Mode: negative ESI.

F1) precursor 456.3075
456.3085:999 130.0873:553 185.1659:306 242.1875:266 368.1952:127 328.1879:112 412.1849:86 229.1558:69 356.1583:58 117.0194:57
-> Likely formula C23H43N3O6 ([M-H]-, ion C23H42N3O6-). (p = 0.98).
Assigned peaks: m/z 117.0194 C4H5O4-; m/z 130.0873 C6H12NO2-; m/z 185.1659 C10H21N2O-; m/z 229.1558 C11H21N2O3-; m/z 242.1875 C12H24N3O2-; m/z 328.1879 C15H26N3O5- loss of C8H16O; m/z 368.1952 C18H28N2O6-•; m/z 456.3085 precursor

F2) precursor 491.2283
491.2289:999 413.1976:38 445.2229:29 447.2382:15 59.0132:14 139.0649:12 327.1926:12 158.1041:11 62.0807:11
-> Ion formula C26H35O9-; adduct and structure open. (p = 1.00).
Assigned peaks: m/z 59.0132 C2H3O2-; m/z 413.1976 C24H29O6- loss of C2H6O3; m/z 445.2229 C25H33O7- loss of CH2O2; m/z 447.2382 C25H35O7- loss of CO2; m/z 491.2289 precursor

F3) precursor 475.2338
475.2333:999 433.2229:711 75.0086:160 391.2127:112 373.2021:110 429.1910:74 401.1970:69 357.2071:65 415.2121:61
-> Ion formula C26H35O8-; adduct and structure open. Likely class: Prenol lipids. (p = 1.00).
Assigned peaks: m/z 75.0086 C2H3O3-; m/z 357.2071 C22H29O4- loss of C4H6O4; m/z 373.2021 C22H29O5- loss of C4H6O3; m/z 391.2127 C22H31O6- loss of C4H4O2; m/z 401.1970 C23H29O6- loss of C3H6O2; m/z 415.2121 C24H31O6- loss of C2H4O2; m/z 429.1910 C24H29O7- loss of C2H6O; m/z 433.2229 C24H33O7- loss of C2H2O; m/z 475.2333 precursor

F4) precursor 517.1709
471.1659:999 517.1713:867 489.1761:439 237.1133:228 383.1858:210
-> Ion formula C26H29O11-; adduct and structure open. (p = 0.99).
Assigned peaks: m/z 237.1133 C13H17O4-; m/z 383.1858 C23H27O5- loss of C3H2O6; m/z 471.1659 C25H27O9- loss of CH2O2; m/z 489.1761 C25H29O10- loss of CO; m/z 517.1713 precursor

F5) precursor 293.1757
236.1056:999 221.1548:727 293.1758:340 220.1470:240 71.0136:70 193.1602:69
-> Likely formula C17H26O4 ([M-H]-, ion C17H25O4-). (p = 0.99).
Assigned peaks: m/z 71.0136 C3H3O2-; m/z 193.1602 C13H21O- loss of C4H4O3; m/z 220.1470 C14H20O2-•; m/z 221.1548 C14H21O2- loss of C3H4O2; m/z 236.1056 C13H16O4-•; m/z 293.1758 precursor
Structure candidates for C17H26O4 [M-H]-, most likely first: CC(C)(C)C1=CC(O)(CCC(=O)O)C=C(C(C)(C)C)C1=O 0.37; CCOC(=O)C1=CC(O)(C(C)(C)C)C(=O)C(C(C)(C)C)=C1 0.04; (3,5-ditert-butyl-4-hydroxyphenyl) 3-hydroxypropanoate, CC(C)(C)c1cc(OC(=O)CCO)cc(C(C)(C)C)c1O 0.04; other 0.55

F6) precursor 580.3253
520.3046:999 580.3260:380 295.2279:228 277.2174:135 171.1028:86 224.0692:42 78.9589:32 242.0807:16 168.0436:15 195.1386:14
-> Ion formula C27H51NO10P-; adduct and structure open. Likely class: Glycerophospholipids. (p = 1.00).
Assigned peaks: m/z 171.1028 C9H15O3-; m/z 224.0692 C7H15NO5P-; m/z 277.2174 C18H29O2-; m/z 295.2279 C18H31O3-; m/z 520.3046 C25H47NO8P- loss of C2H4O2; m/z 580.3260 precursor

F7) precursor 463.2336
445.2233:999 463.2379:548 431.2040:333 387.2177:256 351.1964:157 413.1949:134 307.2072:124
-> No confident match or formula.

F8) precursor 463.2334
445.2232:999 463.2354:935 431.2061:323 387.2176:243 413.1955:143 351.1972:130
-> Likely formula C25H36O8 ([M-H]-, ion C25H35O8-). (p = 0.97).
Assigned peaks: m/z 351.1972 C23H27O3- loss of C2H8O5; m/z 387.2176 C23H31O5- loss of C2H4O3; m/z 445.2232 C25H33O7- loss of H2O; m/z 463.2354 precursor

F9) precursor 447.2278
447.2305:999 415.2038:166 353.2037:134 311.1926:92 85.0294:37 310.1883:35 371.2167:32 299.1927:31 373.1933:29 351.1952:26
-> No confident match or formula.

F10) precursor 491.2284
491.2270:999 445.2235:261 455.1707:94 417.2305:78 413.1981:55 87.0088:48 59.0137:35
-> Ion formula C26H35O9-; adduct and structure open. (p = 1.00).
Assigned peaks: m/z 59.0137 C2H3O2-; m/z 87.0088 C3H3O3-; m/z 413.1981 C24H29O6- loss of C2H6O3; m/z 445.2235 C25H33O7- loss of CH2O2; m/z 491.2270 precursor

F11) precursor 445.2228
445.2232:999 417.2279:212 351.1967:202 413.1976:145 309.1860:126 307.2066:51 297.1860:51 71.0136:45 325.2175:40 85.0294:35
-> Ion formula C25H33O7-; adduct and structure open. (p = 1.00).
Assigned peaks: m/z 71.0136 C3H3O2-; m/z 85.0294 C4H5O2-; m/z 297.1860 C20H25O2- loss of C5H8O5; m/z 307.2066 C22H27O- loss of C3H6O6; m/z 309.1860 C21H25O2- loss of C4H8O5; m/z 325.2175 C22H29O2- loss of C3H4O5; m/z 351.1967 C23H27O3- loss of C2H6O4; m/z 413.1976 C24H29O6- loss of CH4O; m/z 417.2279 C24H33O6- loss of CO; m/z 445.2232 precursor

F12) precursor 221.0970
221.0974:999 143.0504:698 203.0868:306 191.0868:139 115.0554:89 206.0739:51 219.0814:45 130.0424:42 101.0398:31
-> Ion formula C16H13O-; adduct and structure open. (p = 1.00).
Assigned peaks: m/z 101.0398 C8H5- loss of C8H8O; m/z 115.0554 C9H7- loss of C7H6O; m/z 143.0504 C10H7O- loss of C6H6; m/z 191.0868 C15H11- loss of CH2O; m/z 203.0868 C16H11- loss of H2O; m/z 221.0974 precursor

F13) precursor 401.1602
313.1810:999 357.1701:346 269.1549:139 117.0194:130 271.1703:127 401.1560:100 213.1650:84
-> Ion formula C22H25O7-; adduct and structure open. (p = 0.95).
Assigned peaks: m/z 117.0194 C4H5O4-; m/z 213.1650 C16H21- loss of C6H4O7; m/z 269.1549 C18H21O2- loss of C4H4O5; m/z 271.1703 C18H23O2- loss of C4H2O5; m/z 313.1810 C20H25O3- loss of C2O4; m/z 357.1701 C21H25O5- loss of CO2

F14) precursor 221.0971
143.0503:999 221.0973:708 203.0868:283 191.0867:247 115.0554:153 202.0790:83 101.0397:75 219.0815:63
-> Ion formula C16H13O-; adduct and structure open. (p = 1.00).
Assigned peaks: m/z 101.0397 C8H5- loss of C8H8O; m/z 115.0554 C9H7- loss of C7H6O; m/z 143.0503 C10H7O- loss of C6H6; m/z 191.0867 C15H11- loss of CH2O; m/z 203.0868 C16H11- loss of H2O; m/z 221.0973 precursor

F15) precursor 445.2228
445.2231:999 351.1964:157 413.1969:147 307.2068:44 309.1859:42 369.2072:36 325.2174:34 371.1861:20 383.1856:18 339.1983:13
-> Ion formula C25H33O7-; adduct and structure open. (p = 1.00).
Assigned peaks: m/z 307.2068 C22H27O- loss of C3H6O6; m/z 309.1859 C21H25O2- loss of C4H8O5; m/z 325.2174 C22H29O2- loss of C3H4O5; m/z 351.1964 C23H27O3- loss of C2H6O4; m/z 369.2072 C23H29O4- loss of C2H4O3; m/z 371.1861 C22H27O5- loss of C3H6O2; m/z 383.1856 C23H27O5- loss of C2H6O2; m/z 413.1969 C24H29O6- loss of CH4O; m/z 445.2231 precursor

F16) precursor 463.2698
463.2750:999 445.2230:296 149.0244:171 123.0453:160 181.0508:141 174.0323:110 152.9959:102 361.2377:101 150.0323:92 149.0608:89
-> Unassigned.

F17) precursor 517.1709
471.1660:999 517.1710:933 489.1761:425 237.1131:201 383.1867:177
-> Ion formula C26H29O11-; adduct and structure open. (p = 0.99).
Assigned peaks: m/z 237.1131 C13H17O4-; m/z 383.1867 C23H27O5- loss of C3H2O6; m/z 471.1660 C25H27O9- loss of CH2O2; m/z 489.1761 C25H29O10- loss of CO; m/z 517.1710 precursor

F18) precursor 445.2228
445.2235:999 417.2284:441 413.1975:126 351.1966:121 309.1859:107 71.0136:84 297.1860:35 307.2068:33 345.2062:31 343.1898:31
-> Ion formula C25H33O7-; adduct and structure open. (p = 1.00).
Assigned peaks: m/z 71.0136 C3H3O2-; m/z 297.1860 C20H25O2- loss of C5H8O5; m/z 307.2068 C22H27O- loss of C3H6O6; m/z 309.1859 C21H25O2- loss of C4H8O5; m/z 351.1966 C23H27O3- loss of C2H6O4; m/z 413.1975 C24H29O6- loss of CH4O; m/z 417.2284 C24H33O6- loss of CO; m/z 445.2235 precursor

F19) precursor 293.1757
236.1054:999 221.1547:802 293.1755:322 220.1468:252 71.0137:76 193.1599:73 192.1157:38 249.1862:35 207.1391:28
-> Likely formula C17H26O4 ([M-H]-, ion C17H25O4-). (p = 0.99).
Assigned peaks: m/z 71.0137 C3H3O2-; m/z 193.1599 C13H21O- loss of C4H4O3; m/z 220.1468 C14H20O2-•; m/z 221.1547 C14H21O2- loss of C3H4O2; m/z 236.1054 C13H16O4-•; m/z 293.1755 precursor
Structure candidates for C17H26O4 [M-H]-, most likely first: CC(C)(C)C1=CC(O)(CCC(=O)O)C=C(C(C)(C)C)C1=O 0.37; CCOC(=O)C1=CC(O)(C(C)(C)C)C(=O)C(C(C)(C)C)=C1 0.04; (3,5-ditert-butyl-4-hydroxyphenyl) 3-hydroxypropanoate, CC(C)(C)c1cc(OC(=O)CCO)cc(C(C)(C)C)c1O 0.04; other 0.55

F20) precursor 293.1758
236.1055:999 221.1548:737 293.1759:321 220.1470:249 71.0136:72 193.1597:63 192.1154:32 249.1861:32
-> Likely formula C17H26O4 ([M-H]-, ion C17H25O4-). (p = 0.99).
Assigned peaks: m/z 71.0136 C3H3O2-; m/z 193.1597 C13H21O- loss of C4H4O3; m/z 220.1470 C14H20O2-•; m/z 221.1548 C14H21O2- loss of C3H4O2; m/z 236.1055 C13H16O4-•; m/z 293.1759 precursor
Structure candidates for C17H26O4 [M-H]-, most likely first: CC(C)(C)C1=CC(O)(CCC(=O)O)C=C(C(C)(C)C)C1=O 0.37; CCOC(=O)C1=CC(O)(C(C)(C)C)C(=O)C(C(C)(C)C)=C1 0.04; (3,5-ditert-butyl-4-hydroxyphenyl) 3-hydroxypropanoate, CC(C)(C)c1cc(OC(=O)CCO)cc(C(C)(C)C)c1O 0.04; other 0.55

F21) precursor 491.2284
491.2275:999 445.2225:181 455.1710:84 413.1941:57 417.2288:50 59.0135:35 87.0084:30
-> Ion formula C26H35O9-; adduct and structure open. (p = 1.00).
Assigned peaks: m/z 59.0135 C2H3O2-; m/z 87.0084 C3H3O3-; m/z 417.2288 C24H33O6- loss of C2H2O3; m/z 445.2225 C25H33O7- loss of CH2O2; m/z 491.2275 precursor

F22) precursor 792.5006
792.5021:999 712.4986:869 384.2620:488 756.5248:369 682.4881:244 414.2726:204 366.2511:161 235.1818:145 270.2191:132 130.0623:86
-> Unassigned.

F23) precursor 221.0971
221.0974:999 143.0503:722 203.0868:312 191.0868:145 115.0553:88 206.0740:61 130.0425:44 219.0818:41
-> Ion formula C16H13O-; adduct and structure open. (p = 1.00).
Assigned peaks: m/z 115.0553 C9H7- loss of C7H6O; m/z 143.0503 C10H7O- loss of C6H6; m/z 191.0868 C15H11- loss of CH2O; m/z 203.0868 C16H11- loss of H2O; m/z 221.0974 precursor

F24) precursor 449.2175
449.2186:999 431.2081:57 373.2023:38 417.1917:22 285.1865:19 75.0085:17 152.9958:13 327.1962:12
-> Best ion formula, uncertain: C24H33O8-. (p = 0.58).
Assigned peaks: m/z 75.0085 C2H3O3-; m/z 285.1865 C19H25O2- loss of C5H8O6; m/z 327.1962 C21H27O3- loss of C3H6O5; m/z 373.2023 C22H29O5- loss of C2H4O3; m/z 417.1917 C23H29O7- loss of CH4O; m/z 431.2081 C24H31O7- loss of H2O; m/z 449.2186 precursor

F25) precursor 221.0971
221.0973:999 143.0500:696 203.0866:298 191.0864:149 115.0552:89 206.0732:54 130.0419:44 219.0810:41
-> Ion formula C16H13O-; adduct and structure open. (p = 1.00).
Assigned peaks: m/z 115.0552 C9H7- loss of C7H6O; m/z 143.0500 C10H7O- loss of C6H6; m/z 191.0864 C15H11- loss of CH2O; m/z 203.0866 C16H11- loss of H2O; m/z 221.0973 precursor

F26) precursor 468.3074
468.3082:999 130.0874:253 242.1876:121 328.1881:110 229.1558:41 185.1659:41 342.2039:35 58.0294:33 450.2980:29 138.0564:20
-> Likely formula C24H43N3O6 ([M-H]-, ion C24H42N3O6-). (p = 0.85).
Assigned peaks: m/z 58.0294 C2H4NO-; m/z 130.0874 C6H12NO2-; m/z 138.0564 C7H8NO2-; m/z 185.1659 C10H21N2O-; m/z 229.1558 C11H21N2O3-; m/z 242.1876 C12H24N3O2-; m/z 328.1881 C15H26N3O5- loss of C9H16O; m/z 342.2039 C16H28N3O5- loss of C8H14O; m/z 450.2980 C24H40N3O5- loss of H2O; m/z 468.3082 precursor

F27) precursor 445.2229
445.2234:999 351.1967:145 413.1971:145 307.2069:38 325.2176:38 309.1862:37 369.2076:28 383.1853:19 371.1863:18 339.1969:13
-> Ion formula C25H33O7-; adduct and structure open. (p = 1.00).
Assigned peaks: m/z 307.2069 C22H27O- loss of C3H6O6; m/z 309.1862 C21H25O2- loss of C4H8O5; m/z 325.2176 C22H29O2- loss of C3H4O5; m/z 339.1969 C22H27O3- loss of C3H6O4; m/z 351.1967 C23H27O3- loss of C2H6O4; m/z 369.2076 C23H29O4- loss of C2H4O3; m/z 371.1863 C22H27O5- loss of C3H6O2; m/z 413.1971 C24H29O6- loss of CH4O; m/z 445.2234 precursor

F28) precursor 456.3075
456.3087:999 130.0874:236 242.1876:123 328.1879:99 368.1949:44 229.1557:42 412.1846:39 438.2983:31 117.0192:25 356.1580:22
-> Likely formula C23H43N3O6 ([M-H]-, ion C23H42N3O6-). (p = 0.99).
Assigned peaks: m/z 117.0192 C4H5O4-; m/z 130.0874 C6H12NO2-; m/z 229.1557 C11H21N2O3-; m/z 242.1876 C12H24N3O2-; m/z 328.1879 C15H26N3O5- loss of C8H16O; m/z 368.1949 C18H28N2O6-•; m/z 438.2983 C23H40N3O5- loss of H2O; m/z 456.3087 precursor

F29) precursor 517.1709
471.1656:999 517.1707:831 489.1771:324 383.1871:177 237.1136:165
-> Ion formula C26H29O11-; adduct and structure open. (p = 0.99).
Assigned peaks: m/z 237.1136 C13H17O4-; m/z 383.1871 C23H27O5- loss of C3H2O6; m/z 471.1656 C25H27O9- loss of CH2O2; m/z 489.1771 C25H29O10- loss of CO; m/z 517.1707 precursor

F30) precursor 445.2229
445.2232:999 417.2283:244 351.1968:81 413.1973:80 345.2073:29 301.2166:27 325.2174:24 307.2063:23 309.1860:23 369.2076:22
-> Ion formula C25H33O7-; adduct and structure open. (p = 1.00).
Assigned peaks: m/z 301.2166 C20H29O2- loss of C5H4O5; m/z 307.2063 C22H27O- loss of C3H6O6; m/z 309.1860 C21H25O2- loss of C4H8O5; m/z 325.2174 C22H29O2- loss of C3H4O5; m/z 345.2073 C21H29O4- loss of C4H4O3; m/z 351.1968 C23H27O3- loss of C2H6O4; m/z 369.2076 C23H29O4- loss of C2H4O3; m/z 413.1973 C24H29O6- loss of CH4O; m/z 417.2283 C24H33O6- loss of CO; m/z 445.2232 precursor

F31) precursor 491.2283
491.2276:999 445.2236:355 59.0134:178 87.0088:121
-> Ion formula C26H35O9-; adduct and structure open. (p = 1.00).
Assigned peaks: m/z 59.0134 C2H3O2-; m/z 87.0088 C3H3O3-; m/z 445.2236 C25H33O7- loss of CH2O2; m/z 491.2276 precursor

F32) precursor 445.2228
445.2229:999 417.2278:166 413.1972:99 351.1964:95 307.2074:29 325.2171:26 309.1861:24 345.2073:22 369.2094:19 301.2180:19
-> Ion formula C25H33O7-; adduct and structure open. (p = 1.00).
Assigned peaks: m/z 301.2180 C20H29O2- loss of C5H4O5; m/z 307.2074 C22H27O- loss of C3H6O6; m/z 309.1861 C21H25O2- loss of C4H8O5; m/z 325.2171 C22H29O2- loss of C3H4O5; m/z 345.2073 C21H29O4- loss of C4H4O3; m/z 351.1964 C23H27O3- loss of C2H6O4; m/z 413.1972 C24H29O6- loss of CH4O; m/z 417.2278 C24H33O6- loss of CO; m/z 445.2229 precursor

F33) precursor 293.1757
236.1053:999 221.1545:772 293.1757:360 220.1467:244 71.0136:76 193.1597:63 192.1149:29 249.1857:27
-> Likely formula C17H26O4 ([M-H]-, ion C17H25O4-). (p = 0.99).
Assigned peaks: m/z 71.0136 C3H3O2-; m/z 193.1597 C13H21O- loss of C4H4O3; m/z 220.1467 C14H20O2-•; m/z 221.1545 C14H21O2- loss of C3H4O2; m/z 236.1053 C13H16O4-•; m/z 293.1757 precursor
Structure candidates for C17H26O4 [M-H]-, most likely first: CC(C)(C)C1=CC(O)(CCC(=O)O)C=C(C(C)(C)C)C1=O 0.37; CCOC(=O)C1=CC(O)(C(C)(C)C)C(=O)C(C(C)(C)C)=C1 0.04; (3,5-ditert-butyl-4-hydroxyphenyl) 3-hydroxypropanoate, CC(C)(C)c1cc(OC(=O)CCO)cc(C(C)(C)C)c1O 0.04; other 0.55

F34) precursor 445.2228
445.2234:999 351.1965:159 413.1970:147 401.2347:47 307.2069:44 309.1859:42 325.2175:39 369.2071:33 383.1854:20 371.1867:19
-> Ion formula C25H33O7-; adduct and structure open. (p = 1.00).
Assigned peaks: m/z 307.2069 C22H27O- loss of C3H6O6; m/z 309.1859 C21H25O2- loss of C4H8O5; m/z 325.2175 C22H29O2- loss of C3H4O5; m/z 351.1965 C23H27O3- loss of C2H6O4; m/z 369.2071 C23H29O4- loss of C2H4O3; m/z 371.1867 C22H27O5- loss of C3H6O2; m/z 401.2347 C24H33O5- loss of CO2; m/z 413.1970 C24H29O6- loss of CH4O; m/z 445.2234 precursor

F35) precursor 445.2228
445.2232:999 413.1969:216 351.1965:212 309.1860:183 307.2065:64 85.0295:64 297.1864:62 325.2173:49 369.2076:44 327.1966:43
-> Ion formula C25H33O7-; adduct and structure open. (p = 1.00).
Assigned peaks: m/z 85.0295 C4H5O2-; m/z 297.1864 C20H25O2- loss of C5H8O5; m/z 307.2065 C22H27O- loss of C3H6O6; m/z 309.1860 C21H25O2- loss of C4H8O5; m/z 325.2173 C22H29O2- loss of C3H4O5; m/z 327.1966 C21H27O3- loss of C4H6O4; m/z 351.1965 C23H27O3- loss of C2H6O4; m/z 369.2076 C23H29O4- loss of C2H4O3; m/z 413.1969 C24H29O6- loss of CH4O; m/z 445.2232 precursor

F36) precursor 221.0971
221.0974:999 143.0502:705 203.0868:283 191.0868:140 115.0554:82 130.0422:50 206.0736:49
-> Ion formula C16H13O-; adduct and structure open. (p = 1.00).
Assigned peaks: m/z 115.0554 C9H7- loss of C7H6O; m/z 143.0502 C10H7O- loss of C6H6; m/z 191.0868 C15H11- loss of CH2O; m/z 203.0868 C16H11- loss of H2O; m/z 221.0974 precursor

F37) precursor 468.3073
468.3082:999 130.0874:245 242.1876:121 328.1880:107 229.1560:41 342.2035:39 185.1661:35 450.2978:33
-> Likely formula C24H43N3O6 ([M-H]-, ion C24H42N3O6-). (p = 0.85).
Assigned peaks: m/z 130.0874 C6H12NO2-; m/z 185.1661 C10H21N2O-; m/z 229.1560 C11H21N2O3-; m/z 242.1876 C12H24N3O2-; m/z 328.1880 C15H26N3O5- loss of C9H16O; m/z 342.2035 C16H28N3O5- loss of C8H14O; m/z 450.2978 C24H40N3O5- loss of H2O; m/z 468.3082 precursor

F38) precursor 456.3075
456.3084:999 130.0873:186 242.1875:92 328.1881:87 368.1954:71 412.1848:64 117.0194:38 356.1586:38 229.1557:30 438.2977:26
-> Likely formula C23H43N3O6 ([M-H]-, ion C23H42N3O6-). (p = 0.99).
Assigned peaks: m/z 117.0194 C4H5O4-; m/z 130.0873 C6H12NO2-; m/z 229.1557 C11H21N2O3-; m/z 242.1875 C12H24N3O2-; m/z 328.1881 C15H26N3O5- loss of C8H16O; m/z 368.1954 C18H28N2O6-•; m/z 438.2977 C23H40N3O5- loss of H2O; m/z 456.3084 precursor
